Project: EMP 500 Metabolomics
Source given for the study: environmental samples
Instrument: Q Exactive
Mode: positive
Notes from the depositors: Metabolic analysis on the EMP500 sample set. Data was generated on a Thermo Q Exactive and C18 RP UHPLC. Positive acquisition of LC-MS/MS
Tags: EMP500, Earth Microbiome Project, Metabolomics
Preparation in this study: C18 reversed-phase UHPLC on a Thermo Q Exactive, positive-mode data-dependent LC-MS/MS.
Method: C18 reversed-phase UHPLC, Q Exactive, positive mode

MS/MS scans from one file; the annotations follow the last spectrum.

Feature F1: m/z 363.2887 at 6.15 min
57.0704;2.7 C4H9+|69.0705;2.5 C5H9+|81.0698;4.2 C6H9+|89.0597;1.7|91.0541;2.6 C7H7+|93.0702;2.0|95.0854;8.3 C7H11+|97.0646;1.8|99.0806;3.2 C6H11O+|107.0856;2.7 C8H11+|109.0644;7.4 C7H9O+|109.1004;2.5 C8H13+|119.0852;2.2 C9H11+|121.1013;2.7 C9H13+|123.0804;22.8 C8H11O+|135.0804;9.4 C9H11O+|135.1166;2.1 C10H15+|147.1169;2.4 C11H15+|149.0951;2.1 C10H13O+|149.1326;3.5 C11H17+|151.1124;1.8|158.1786;1.8|177.1276;13.6 C12H17O+|178.1309;2.0|179.1428;52.8 C12H19O+|205.1588;12.0 C14H21O+|250.8849;2.0|264.0395;1.8|305.2106;3.9 C19H29O3+ (C4H10 lost)|306.2089;2.2|306.2419;2.7|307.2257;11.4 C19H31O3+ (C4H8 lost)|331.2627;8.4 C22H35O2+ (CH4O lost)|333.2407;9.4 C21H33O3+ (C2H6 lost)|356.7918;2.0|363.2890;100.0 C23H39O3+ (precursor)
Feature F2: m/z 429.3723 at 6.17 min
57.0704;14.0 C4H9+|69.0702;4.6 C5H9+|71.0858;11.3 C5H11+|81.0699;4.3 C6H9+|83.0856;3.5|85.1012;6.3 C6H13+|95.0856;4.4 C7H11+|109.1011;3.4|149.0961;10.8 C10H13O+|163.1117;19.8 C11H15O+|165.0910;100.0 C10H13O2+|166.0942;4.0|175.1117;5.9 C12H15O+|177.0911;10.8 C11H13O2+|191.1065;12.0 C12H15O2+|201.1275;3.2|205.1221;10.9 C13H17O2+|219.1375;6.2 C14H19O2+|233.1539;3.0|429.3727;35.3 C29H49O2+ (precursor)
Feature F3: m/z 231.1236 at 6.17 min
82.0653;4.5 C5H8N+|83.0604;5.8 C4H7N2+|84.0445;1.0 C4H6NO+|107.0607;11.6 C6H7N2+|121.9730;1.9|123.9724;1.2|124.0865;1.3 C6H10N3+|124.0949;1.0|125.0708;1.8 C6H9N2O+|130.0243;1.0|132.8237;1.0|148.0867;12.5 C8H10N3+ (C4H5NO lost)|149.0709;7.1 C8H9N2O+ (C4H6N2 lost)|150.0662;19.7 C7H8N3O+ (C5H7N lost)|165.9620;2.1|167.9619;1.2|189.1135;2.5 C10H13N4+ (C2H2O lost)|190.0972;5.6 C10H12N3O+ (C2H3N lost)|231.1239;100.0 C12H15N4O+ (precursor)
Feature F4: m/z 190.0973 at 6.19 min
60.0372;1.7|60.0809;2.4|66.0341;9.6 C4H4N+|73.0284;3.8|73.9944;2.5|84.0444;23.8 C4H6NO+|86.0604;2.1 C4H8NO+|90.9691;1.7|107.0603;45.8 C6H7N2+ (C4H5NO lost)|120.9647;2.8|122.9642;7.1|123.9719;3.5|125.0708;42.8 C6H9N2O+ (C4H3N lost)|130.0248;2.4|144.8493;1.9|148.0865;12.8 C8H10N3+ (C2H2O lost)|149.0818;3.2|150.0556;2.2|151.0779;2.2|177.1286;2.0|190.0968;100.0 C10H12N3O+ (precursor)
Feature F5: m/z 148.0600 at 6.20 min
64.9276;5.3|84.0445;100.0 C4H6NO+ (CH2O2 + H2O lost)|84.0809;19.3|85.0477;3.9|102.0549;29.7 C4H8NO2+ (CH2O2 lost)|105.0699;14.2|123.9643;23.6|130.0499;33.1 C5H8NO3+ (H2O lost)|130.0862;8.5|148.0607;5.4 C5H10NO4+ (precursor)
Feature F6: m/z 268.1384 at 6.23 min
73.0286;100.0 C3H5O2+|89.0596;29.7 C4H9O2+|98.9839;18.8|133.0857;13.9 C6H13O3+|137.0462;4.1|152.0565;12.2|195.1226;24.0 C8H19O5+ (C2H3NO2 lost)|223.1176;6.3 C9H19O6+ (CH3NO lost)
Feature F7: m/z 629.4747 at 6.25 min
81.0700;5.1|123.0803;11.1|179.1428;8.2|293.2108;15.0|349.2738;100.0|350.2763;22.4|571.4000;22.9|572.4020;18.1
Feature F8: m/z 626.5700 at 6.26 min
55.0548;13.6 C4H7+|57.0341;3.7|57.0704;12.8 C4H9+|67.0545;20.2 C5H7+|69.0702;28.8 C5H9+|71.0494;41.2 C4H7O+|71.0858;10.0 C5H11+|79.0545;3.5|81.0700;47.8 C6H9+|83.0855;31.4 C6H11+|85.1013;3.3|93.0699;3.3|95.0855;52.0 C7H11+|97.1010;28.6 C7H13+|107.0854;4.0|109.1012;31.9 C8H13+|111.1167;10.7 C8H15+|121.1011;12.0 C9H13+|123.1170;10.4 C9H15+|135.1167;10.5 C10H15+|137.1325;7.9 C10H17+|149.1323;4.0 C11H17+|263.2002;3.1|265.2528;8.6 C18H33O+|311.2574;11.1 C19H35O3+|339.2895;100.0 C21H39O3+|340.2914;14.1|347.2580;8.5|349.2734;4.6|353.3045;40.3 C22H41O3+|354.3083;3.1|447.3480;3.1|570.4106;8.9

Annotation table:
F1 (363.2887): The ion is C23H39O3+. (p = 0.96)
F2 (429.3723): The ion is C29H49O2+. Class: Prenol lipids.
F3 (231.1236): Likely formula C12H14N4O ([M+H]+, ion C12H15N4O+).
Ranked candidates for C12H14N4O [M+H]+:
- 0.06 Cc1cc(-n2c(C)nc(C)cc2=O)nc(C)n1 (in silico)
- 0.04 Cc1cc(N2N=C(C3CC3)CC2=O)nc(C)n1
- 0.90 not listed
F4 (190.0973): Likely formula C10H11N3O ([M+H]+, ion C10H12N3O+). (p = 0.90).
Ranked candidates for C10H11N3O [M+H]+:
- 0.20 Cc1cc(C)n2c(=O)cc(C)nc2n1 (in silico)
- 0.80 not listed
F5 (148.0600): [M+H]+ of C5H9NO4: glutamic acid, NC(CCC(=O)O)C(=O)O. Class: Carboxylic acids and derivatives. (p = 0.94).
Ranked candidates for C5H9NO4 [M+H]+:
- 0.94 glutamic acid, NC(CCC(=O)O)C(=O)O
- 0.06 not listed
F6 (268.1384): Likely formula C10H18O7 ([M+NH4]+, ion C10H22NO7+). Class: Carboxylic acids and derivatives.
Ranked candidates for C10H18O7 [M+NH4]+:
- 0.44 2-[2-[2-(2-formyloxyethoxy)ethoxy]ethoxy]ethyl formate, O=COCCOCCOCCOCCOC=O
- 0.06 O=CC(=O)OCCOCCOCCOCCO (in silico)
- 0.50 not listed
F7 (629.4747): Unknown.
F8 (626.5700): Tentative composition C38H76NO5+.
